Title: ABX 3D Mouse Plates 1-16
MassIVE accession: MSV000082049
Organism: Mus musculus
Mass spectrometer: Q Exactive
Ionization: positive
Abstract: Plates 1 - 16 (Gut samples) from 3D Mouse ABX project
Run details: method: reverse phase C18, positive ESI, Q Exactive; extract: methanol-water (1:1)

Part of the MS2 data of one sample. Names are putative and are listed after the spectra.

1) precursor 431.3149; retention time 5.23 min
95.0856 156 <C7H11+>; 107.0856 132 <C8H11+>; 121.1013 131 <C9H13+>; 145.1011 171 <C11H13+>; 159.1171 151 <C12H15+>; 213.1644 145 <C16H21+>; 227.1794 159 <C17H23+>; 241.1947 132 <C18H25+>; 367.3008 154 <C26H39O+>; 413.3059 999 <C27H41O3+>
2) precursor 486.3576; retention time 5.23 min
86.0965 828 <C5H12N+>; 132.1021 999 <C6H14NO2+>; 209.1324 309 <C16H17+>; 213.1638 208 <C16H21+>; 214.1444 93 <C11H20NO3+>; 227.1429 94 <C16H19O+>; 227.1797 105 <C17H23+>; 319.2416 408; 337.2533 766 <C24H33O+>; 468.3471 293 <C30H46NO3+>
3) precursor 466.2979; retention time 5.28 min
95.0856 154 <C7H11+>; 104.1071 116 <C5H14NO+>; 121.1013 132 <C9H13+>; 126.0220 999 <C2H8NO3S+>; 135.1165 168 <C10H15+>; 149.1326 159 <C11H17+>; 208.0639 117 <C7H14NO4S+>; 323.2734 229 <C24H35+>; 341.2840 273 <C24H37O+>; 466.2978 415 <C26H44NO4S+ (precursor)>
4) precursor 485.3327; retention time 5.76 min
84.0445 78 <C4H6NO+>; 101.0710 47 <C4H9N2O+>; 130.0498 745 <C5H8NO3+>; 143.9477 36; 147.0765 999 <C5H11N2O3+>; 184.0601 42 <C8H10NO4+>; 201.0874 186 <C8H13N2O4+>; 215.8829 37; 218.1138 377 <C8H16N3O4+>; 360.8605 35
5) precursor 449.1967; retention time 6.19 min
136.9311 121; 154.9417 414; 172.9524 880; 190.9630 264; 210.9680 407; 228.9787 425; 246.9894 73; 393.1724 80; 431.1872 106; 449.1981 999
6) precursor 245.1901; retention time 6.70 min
57.0704 187 <C4H9+>; 105.0700 219 <C8H9+>; 116.0532 213; 119.0854 195 <C9H11+>; 131.0858 194 <C10H11+>; 133.1012 160 <C10H13+>; 161.1326 279 <C12H17+>; 171.1173 139 <C13H15+>; 227.1799 192 <C17H23+>; 245.1903 999 <C17H25O+ (precursor)>
7) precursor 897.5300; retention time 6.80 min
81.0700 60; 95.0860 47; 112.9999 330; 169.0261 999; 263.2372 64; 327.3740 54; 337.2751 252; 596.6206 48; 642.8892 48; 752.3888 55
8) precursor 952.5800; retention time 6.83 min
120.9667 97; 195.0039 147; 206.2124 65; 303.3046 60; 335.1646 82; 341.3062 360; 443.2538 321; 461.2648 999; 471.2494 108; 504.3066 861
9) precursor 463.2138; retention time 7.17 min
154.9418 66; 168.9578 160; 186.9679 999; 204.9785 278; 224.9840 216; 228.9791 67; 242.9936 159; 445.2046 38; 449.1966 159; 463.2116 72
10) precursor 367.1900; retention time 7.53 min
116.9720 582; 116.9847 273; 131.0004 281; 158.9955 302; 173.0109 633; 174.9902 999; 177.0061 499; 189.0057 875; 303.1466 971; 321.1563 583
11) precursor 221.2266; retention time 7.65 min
67.0547 441 <C5H7+>; 69.0702 165 <C5H9+>; 81.0701 765 <C6H9+>; 83.0856 126 <C6H11+>; 95.0856 999 <C7H11+>; 97.1012 69 <C7H13+>; 109.1014 461 <C8H13+>; 123.1170 213 <C9H15+>; 137.1326 69 <C10H17+>; 221.2270 160 <C16H29+ (precursor)>

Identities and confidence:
1 (431.3149): Ion formula C27H43O4+; adduct and structure open. Likely class: Steroids and steroid derivatives. (p = 1.00)
2 (486.3576): Ion formula C30H48NO4+; adduct and structure open. Likely class: Steroids and steroid derivatives.
3 (466.2979): Ion formula C26H44NO4S+; adduct and structure open. Likely class: Steroids and steroid derivatives.
4 (485.3327): Likely formula C24H44N4O6 ([M+H]+, ion C24H45N4O6+). Likely class: Carboxylic acids and derivatives.
Possible structures for C24H44N4O6 [M+H]+ (probability): 0.49 CCCCCCCCCCCCCC(=O)NCC(=O)NC(C)C(=O)NC(CCC(N)=O)C(=O)O; 0.51 something else
5 (449.1967): Not annotated.
6 (245.1901): Ion formula C17H25O+; adduct and structure open. (p = 1.00).
Possible structures for C17H26O2 [M+H-H2O]+ (probability): 0.06 5-(4-hexylphenyl)pentanoic acid, CCCCCCc1ccc(CCCCC(=O)O)cc1; 0.05 6-(4-pentylphenyl)hexanoic acid, CCCCCc1ccc(CCCCCC(=O)O)cc1; 0.89 something else
7 (897.5300): No annotation.
8 (952.5800): No annotation.
9 (463.2138): Not annotated.
10 (367.1900): Unknown.
11 (221.2266): Ion formula C16H29+; adduct and structure open. (p = 1.00)
